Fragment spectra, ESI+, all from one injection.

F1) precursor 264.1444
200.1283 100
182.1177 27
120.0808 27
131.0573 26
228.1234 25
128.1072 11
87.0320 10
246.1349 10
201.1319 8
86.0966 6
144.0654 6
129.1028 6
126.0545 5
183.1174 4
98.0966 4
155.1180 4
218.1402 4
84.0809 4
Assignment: Main product ions: 228.1234 C11H18NO4+, 200.1283 C10H18NO3+, 182.1177 C10H16NO2+, 120.0808 C8H10N+. C11H22NO6+; most likely C11H21NO6 as [M+H]+. No structure assigned. Class: Carboxylic acids and derivatives. Retention 0.4 min.
Possible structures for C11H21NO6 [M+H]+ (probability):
  19% CC(C)CC(NCC(=O)C(O)C(O)CO)C(=O)O
  16% CC(C)CC(NCC1(O)OCC(O)C1O)C(=O)O (in silico)
  65% none of these

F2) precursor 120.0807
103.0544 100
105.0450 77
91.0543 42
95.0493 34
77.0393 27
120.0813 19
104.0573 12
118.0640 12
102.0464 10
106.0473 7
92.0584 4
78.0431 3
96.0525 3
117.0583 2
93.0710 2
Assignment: The ion is C8H10N+. Possibly formed in the source. Retention 0.5 min.

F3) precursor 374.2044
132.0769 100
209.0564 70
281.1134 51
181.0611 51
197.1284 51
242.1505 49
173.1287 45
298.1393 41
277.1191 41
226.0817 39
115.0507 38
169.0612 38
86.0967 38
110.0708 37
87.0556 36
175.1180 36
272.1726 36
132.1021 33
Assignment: C15H28N5O6+; most likely C15H27N5O6 as [M+H]+. No structure assigned. Class: Polypeptides. Retention 0.6 min.
Possible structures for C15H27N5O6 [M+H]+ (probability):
  30% Asn-Gln-Leu, CC(C)CC(NC(=O)C(CCC(N)=O)NC(=O)C(N)CC(N)=O)C(=O)O
  10% Asn-Gln-Ile, CCC(C)C(NC(=O)C(CCC(N)=O)NC(=O)C(N)CC(N)=O)C(=O)O
  60% none of these

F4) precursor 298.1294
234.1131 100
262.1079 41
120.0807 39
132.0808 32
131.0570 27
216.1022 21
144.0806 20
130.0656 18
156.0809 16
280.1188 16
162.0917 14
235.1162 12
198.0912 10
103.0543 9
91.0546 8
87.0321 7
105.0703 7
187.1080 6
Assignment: Assigned ions: 262.1079 C14H16NO4+, 234.1131 C13H16NO3+, 216.1022 C13H14NO2+, 144.0806 C10H10N+, 132.0808 C9H10N+, 120.0807 C8H10N+. C14H20NO6+; most likely C14H19NO6 as [M+H]+. No structure assigned. Class: Carboxylic acids and derivatives. Retention 0.6 min.
Possible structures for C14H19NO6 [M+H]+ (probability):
  28% O=C(O)C(Cc1ccccc1)NCC1(O)OCC(O)C1O
  5% O=CC(NC(Cc1ccccc1)C(=O)O)C(O)C(O)CO (in silico)
  3% O=C(O)C(Cc1ccccc1)N=CC(O)C(O)C(O)CO (in silico)
  64% none of these

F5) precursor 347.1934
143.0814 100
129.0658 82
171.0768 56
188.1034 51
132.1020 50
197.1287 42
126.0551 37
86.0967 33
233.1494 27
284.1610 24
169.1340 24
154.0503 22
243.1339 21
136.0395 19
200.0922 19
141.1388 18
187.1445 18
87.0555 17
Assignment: C14H27N4O6+; most likely C14H26N4O6 as [M+H]+. No structure assigned. Class: Polypeptides. Retention 0.6 min.
Possible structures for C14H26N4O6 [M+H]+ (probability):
  18% Asn-Thr-Leu, CC(C)CC(NC(=O)C(NC(=O)C(N)CC(N)=O)C(C)O)C(=O)O
  5% Asn-Thr-Ile, CCC(C)C(NC(=O)C(NC(=O)C(N)CC(N)=O)C(C)O)C(=O)O
  77% none of these

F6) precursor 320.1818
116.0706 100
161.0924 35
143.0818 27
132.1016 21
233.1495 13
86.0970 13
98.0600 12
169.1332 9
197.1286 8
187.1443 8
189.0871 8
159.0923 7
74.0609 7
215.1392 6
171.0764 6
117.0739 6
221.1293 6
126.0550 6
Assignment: C13H26N3O6+; most likely C13H25N3O6 as [M+H]+. No structure assigned. Class: Carboxylic acids and derivatives. Retention 0.6 min.
Possible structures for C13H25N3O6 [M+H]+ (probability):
  11% Ser-Thr-Ile, CCC(C)C(NC(=O)C(NC(=O)C(N)CO)C(C)O)C(=O)O
  10% Ser-Thr-Leu, CC(C)CC(NC(=O)C(NC(=O)C(N)CO)C(C)O)C(=O)O
  79% none of these

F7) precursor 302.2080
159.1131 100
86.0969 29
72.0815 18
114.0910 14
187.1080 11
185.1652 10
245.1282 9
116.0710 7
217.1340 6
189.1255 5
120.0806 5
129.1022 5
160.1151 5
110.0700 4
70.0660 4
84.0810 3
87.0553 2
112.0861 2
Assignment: Peaks explained: 159.1131 C7H15N2O2+, 114.0910 C6H12NO+, 86.0969 C5H12N+, 72.0815 C4H10N+. C14H28N3O4+; most likely C14H27N3O4 as [M+H]+. No structure assigned. Retention 0.7 min.

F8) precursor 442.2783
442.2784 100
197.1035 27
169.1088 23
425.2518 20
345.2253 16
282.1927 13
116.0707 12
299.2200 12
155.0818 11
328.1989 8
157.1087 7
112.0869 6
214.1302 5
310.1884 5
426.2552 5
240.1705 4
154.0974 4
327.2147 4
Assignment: Main product ions: 197.1035 C8H13N4O2+, 169.1088 C7H13N4O+. C19H36N7O5+; most likely C19H35N7O5 as [M+H]+. No structure assigned. Class: Polypeptides. Retention 0.7 min.
Possible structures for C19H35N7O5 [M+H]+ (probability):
  6% CCC(C)C(NC(=O)CNC(=O)C(N)CCCNC(=N)N)C(=O)N1CCCC1C(=O)O (in silico)
  4% CC(C)CC(NC(=O)CNC(=O)C(N)CCCNC(=N)N)C(=O)N1CCCC1C(=O)O (in silico)
  90% none of these

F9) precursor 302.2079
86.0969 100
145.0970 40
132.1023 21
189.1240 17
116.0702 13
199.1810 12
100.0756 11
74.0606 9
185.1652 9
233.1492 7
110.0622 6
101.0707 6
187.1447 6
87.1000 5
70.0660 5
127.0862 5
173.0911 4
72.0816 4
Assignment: C14H28N3O4+; most likely C14H27N3O4 as [M+H]+. No structure assigned. Retention 0.8 min.

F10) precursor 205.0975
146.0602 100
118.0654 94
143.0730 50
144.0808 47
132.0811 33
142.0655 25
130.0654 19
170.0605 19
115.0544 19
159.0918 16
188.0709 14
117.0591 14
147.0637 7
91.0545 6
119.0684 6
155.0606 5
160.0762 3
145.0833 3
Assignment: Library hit: Tryptophan; C11H12N2O2; [M+H]+; NC(Cc1c[nH]c2ccccc12)C(=O)O. Belongs to Organoheterocyclic compounds / Indoles and derivatives. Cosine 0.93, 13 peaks. Retention 0.8 min.

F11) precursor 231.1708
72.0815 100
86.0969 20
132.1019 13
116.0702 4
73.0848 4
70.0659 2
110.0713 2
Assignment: Main product ions: 86.0969 C5H12N+, 72.0815 C4H10N+. C11H23N2O3+; most likely C11H22N2O3 as [M+H]+. No structure assigned. Class: Carboxylic acids and derivatives. Retention 0.8 min.

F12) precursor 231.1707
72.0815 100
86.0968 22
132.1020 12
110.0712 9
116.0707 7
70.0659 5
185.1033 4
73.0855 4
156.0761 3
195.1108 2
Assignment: C11H23N2O3+; most likely C11H22N2O3 as [M+H]+. No structure assigned. Class: Carboxylic acids and derivatives. Retention 0.9 min.

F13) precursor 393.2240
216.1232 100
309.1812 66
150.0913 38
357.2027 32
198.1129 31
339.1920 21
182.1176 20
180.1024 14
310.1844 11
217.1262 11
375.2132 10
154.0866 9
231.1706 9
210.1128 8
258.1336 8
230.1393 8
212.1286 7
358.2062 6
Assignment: Fragment formulas: 357.2027 C17H29N2O6+, 309.1812 C16H25N2O4+, 216.1232 C10H18NO4+, 150.0913 C9H12NO+. C17H33N2O8+; most likely C17H32N2O8 as [M+H]+. No structure assigned. Class: Carboxylic acids and derivatives. Retention 0.9 min.

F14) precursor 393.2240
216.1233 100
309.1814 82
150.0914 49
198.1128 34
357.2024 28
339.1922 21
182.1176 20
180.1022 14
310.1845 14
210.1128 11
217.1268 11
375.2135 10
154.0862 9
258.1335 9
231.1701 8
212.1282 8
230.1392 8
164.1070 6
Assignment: Assigned ions: 309.1814 C16H25N2O4+, 216.1233 C10H18NO4+, 198.1128 C10H16NO3+, 150.0914 C9H12NO+. C17H33N2O8+; most likely C17H32N2O8 as [M+H]+. No structure assigned. Class: Carboxylic acids and derivatives. Retention 0.9 min.

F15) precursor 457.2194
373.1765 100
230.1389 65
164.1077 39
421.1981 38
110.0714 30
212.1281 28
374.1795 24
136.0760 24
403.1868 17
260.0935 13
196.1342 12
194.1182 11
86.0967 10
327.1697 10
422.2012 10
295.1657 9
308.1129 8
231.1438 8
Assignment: C21H33N2O9+; most likely C21H32N2O9 as [M+H]+. No structure assigned. Class: Carboxylic acids and derivatives. Retention 1.0 min.

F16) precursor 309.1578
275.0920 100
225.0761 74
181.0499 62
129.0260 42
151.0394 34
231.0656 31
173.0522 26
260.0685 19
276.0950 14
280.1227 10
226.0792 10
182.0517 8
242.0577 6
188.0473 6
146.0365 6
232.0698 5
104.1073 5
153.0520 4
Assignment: Unknown. Retention 1.0 min.

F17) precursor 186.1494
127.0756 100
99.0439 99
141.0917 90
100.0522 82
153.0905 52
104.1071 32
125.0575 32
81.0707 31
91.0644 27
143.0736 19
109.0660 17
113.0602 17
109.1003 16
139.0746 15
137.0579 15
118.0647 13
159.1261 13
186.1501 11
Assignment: The ion is C10H20NO2+. Retention 1.0 min.

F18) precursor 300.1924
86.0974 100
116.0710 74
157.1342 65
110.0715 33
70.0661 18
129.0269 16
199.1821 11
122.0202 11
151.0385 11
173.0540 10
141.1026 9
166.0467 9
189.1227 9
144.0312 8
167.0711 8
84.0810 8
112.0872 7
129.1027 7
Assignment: C14H26N3O4+; most likely C14H25N3O4 as [M+H]+. No structure assigned. Class: Carboxylic acids and derivatives. Retention 1.2 min.
Possible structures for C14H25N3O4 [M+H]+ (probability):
  50% Ala-Ile-Pro, CCC(C)C(NC(=O)C(C)N)C(=O)N1CCCC1C(=O)O
  4% Ala-Leu-Pro, CC(C)CC(NC(=O)C(C)N)C(=O)N1CCCC1C(=O)O
  3% Leu-Ala-Pro, CC(C)CC(N)C(=O)NC(C)C(=O)N1CCCC1C(=O)O
  43% none of these

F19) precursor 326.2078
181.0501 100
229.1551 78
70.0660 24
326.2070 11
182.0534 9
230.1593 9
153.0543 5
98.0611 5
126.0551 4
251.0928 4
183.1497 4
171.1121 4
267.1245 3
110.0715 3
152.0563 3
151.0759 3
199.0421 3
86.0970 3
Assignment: C16H28N3O4+; most likely C16H27N3O4 as [M+H]+. No structure assigned. Class: Polypeptides. Retention 1.2 min.
Possible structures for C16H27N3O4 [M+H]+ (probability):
  45% Pro-Pro-Ile, CCC(C)C(NC(=O)C1CCCN1C(=O)C1CCCN1)C(=O)O
  5% Pro-Pro-Leu, CC(C)CC(NC(=O)C1CCCN1C(=O)C1CCCN1)C(=O)O
  50% none of these

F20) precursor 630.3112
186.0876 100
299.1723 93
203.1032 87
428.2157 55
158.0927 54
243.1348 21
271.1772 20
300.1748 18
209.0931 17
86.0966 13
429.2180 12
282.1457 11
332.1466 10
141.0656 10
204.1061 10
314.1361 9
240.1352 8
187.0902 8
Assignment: No confident match or formula. Retention 1.2 min.

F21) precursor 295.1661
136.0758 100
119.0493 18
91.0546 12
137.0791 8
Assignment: H-Tyr-Leu-OH, C15H22N2O4, [M+H]+, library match (level 2). SMILES CC(C)CC(NC(=O)C(N)Cc1ccc(O)cc1)C(=O)O The spectrum does not separate it from H-Tyr-Ile-OH (CCC(C)C(NC(=O)C(N)Cc1ccc(O)cc1)C(=O)O). Compound class: Carboxylic acids and derivatives. Retention 1.3 min.

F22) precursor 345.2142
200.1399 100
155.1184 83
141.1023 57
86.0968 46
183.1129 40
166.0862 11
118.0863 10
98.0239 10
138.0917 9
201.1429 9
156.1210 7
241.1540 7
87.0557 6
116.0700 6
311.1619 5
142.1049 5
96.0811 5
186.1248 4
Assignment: Main product ions: 200.1399 C9H18N3O2+, 155.1184 C8H15N2O+, 141.1023 C7H13N2O+, 86.0968 C5H12N+. C15H29N4O5+; most likely C15H28N4O5 as [M+H]+. No structure assigned. Retention 1.3 min.
Possible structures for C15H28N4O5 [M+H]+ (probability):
  15% Asn-Leu-Val, CC(C)CC(NC(=O)C(N)CC(N)=O)C(=O)NC(C(=O)O)C(C)C
  11% Asn-Ile-Val, CCC(C)C(NC(=O)C(N)CC(N)=O)C(=O)NC(C(=O)O)C(C)C
  74% none of these

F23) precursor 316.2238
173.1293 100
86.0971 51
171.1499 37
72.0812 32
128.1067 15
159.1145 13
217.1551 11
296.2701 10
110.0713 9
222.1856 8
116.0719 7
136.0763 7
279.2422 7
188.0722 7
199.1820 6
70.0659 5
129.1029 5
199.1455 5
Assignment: Peaks explained: 217.1551 C10H21N2O3+, 173.1293 C8H17N2O2+, 171.1499 C9H19N2O+, 128.1067 C7H14NO+, 86.0971 C5H12N+, 72.0812 C4H10N+. C15H30N3O4+; most likely C15H29N3O4 as [M+H]+. No structure assigned. Retention 1.3 min.

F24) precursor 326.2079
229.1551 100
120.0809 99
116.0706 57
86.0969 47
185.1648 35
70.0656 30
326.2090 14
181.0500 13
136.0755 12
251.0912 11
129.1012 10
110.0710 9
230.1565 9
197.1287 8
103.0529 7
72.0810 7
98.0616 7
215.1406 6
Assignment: C16H28N3O4+; most likely C16H27N3O4 as [M+H]+. No structure assigned. Retention 1.3 min.
Possible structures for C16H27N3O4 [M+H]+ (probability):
  8% Pro-Pro-Ile, CCC(C)C(NC(=O)C1CCCN1C(=O)C1CCCN1)C(=O)O
  4% Pro-Ile-Pro, CCC(C)C(NC(=O)C1CCCN1)C(=O)N1CCCC1C(=O)O
  88% none of these

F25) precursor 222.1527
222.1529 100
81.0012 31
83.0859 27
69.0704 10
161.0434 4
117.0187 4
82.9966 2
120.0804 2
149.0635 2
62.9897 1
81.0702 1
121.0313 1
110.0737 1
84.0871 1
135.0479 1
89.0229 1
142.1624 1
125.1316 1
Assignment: The ion is C10H24NO2S+. Class: Sulfonyls. Retention 1.4 min.

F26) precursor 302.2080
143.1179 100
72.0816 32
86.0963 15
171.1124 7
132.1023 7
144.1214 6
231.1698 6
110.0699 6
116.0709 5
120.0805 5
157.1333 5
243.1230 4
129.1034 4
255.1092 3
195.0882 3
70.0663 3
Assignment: Peaks explained: 143.1179 C7H15N2O+, 132.1023 C6H14NO2+, 120.0805 C8H10N+, 116.0709 C5H10NO2+, 86.0963 C5H12N+, 72.0816 C4H10N+. Level 3: related to the [M+H]+ ion of H-Leu-Ile-OH, CCC(C)C(NC(=O)C(N)CC(C)C)C(=O)O, with +C2H3NO (+57.0215 Da). Ion C14H28N3O4+, neutral C14H27N3O4. The formula is firmer than the structure. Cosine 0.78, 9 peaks. Retention 1.4 min.

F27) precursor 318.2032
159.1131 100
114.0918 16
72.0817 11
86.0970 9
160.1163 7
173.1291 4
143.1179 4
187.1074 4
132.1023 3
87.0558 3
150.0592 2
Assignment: C14H28N3O5+; most likely C14H27N3O5 as [M+H]+. No structure assigned. Class: Carboxylic acids and derivatives. Retention 1.4 min.
Possible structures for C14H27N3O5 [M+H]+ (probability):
  15% Ser-Val-Leu, CC(C)CC(NC(=O)C(NC(=O)C(N)CO)C(C)C)C(=O)O
  12% Ser-Val-Ile, CCC(C)C(NC(=O)C(NC(=O)C(N)CO)C(C)C)C(=O)O
  73% none of these

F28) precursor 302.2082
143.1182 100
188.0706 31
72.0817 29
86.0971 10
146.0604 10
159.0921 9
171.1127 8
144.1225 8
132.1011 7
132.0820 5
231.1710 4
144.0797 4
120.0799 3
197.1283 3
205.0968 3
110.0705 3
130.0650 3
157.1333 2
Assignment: C14H28N3O4+; most likely C14H27N3O4 as [M+H]+. No structure assigned. Retention 1.5 min.
Possible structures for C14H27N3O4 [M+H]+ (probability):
  17% Ala-Val-Ile, CCC(C)C(NC(=O)C(NC(=O)C(C)N)C(C)C)C(=O)O
  12% Ala-Val-Leu, CC(C)CC(NC(=O)C(NC(=O)C(C)N)C(C)C)C(=O)O
  71% none of these

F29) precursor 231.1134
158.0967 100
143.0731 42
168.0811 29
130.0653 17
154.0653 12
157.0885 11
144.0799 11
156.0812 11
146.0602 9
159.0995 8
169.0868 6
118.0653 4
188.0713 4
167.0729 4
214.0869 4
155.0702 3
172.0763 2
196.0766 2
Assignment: [M+H]+ of Tetrahydroharman-3-carboxylic acid (C13H14N2O2); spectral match. [nH]1c2c(c3ccccc13)CC(C(=O)O)NC2C. Class: Alkaloids and derivatives / Harmala alkaloids. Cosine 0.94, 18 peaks. Retention 1.5 min.

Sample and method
Source given for the study: food metagenome
Mass spectrometer: maXis
Preparation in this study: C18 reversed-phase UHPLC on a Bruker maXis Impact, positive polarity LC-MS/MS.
Sample metadata: method: maXis Impact C18 RP-UHPLC positive mode; setting: food; material: dijon mustard
Project: GFOP CMI workshop test data
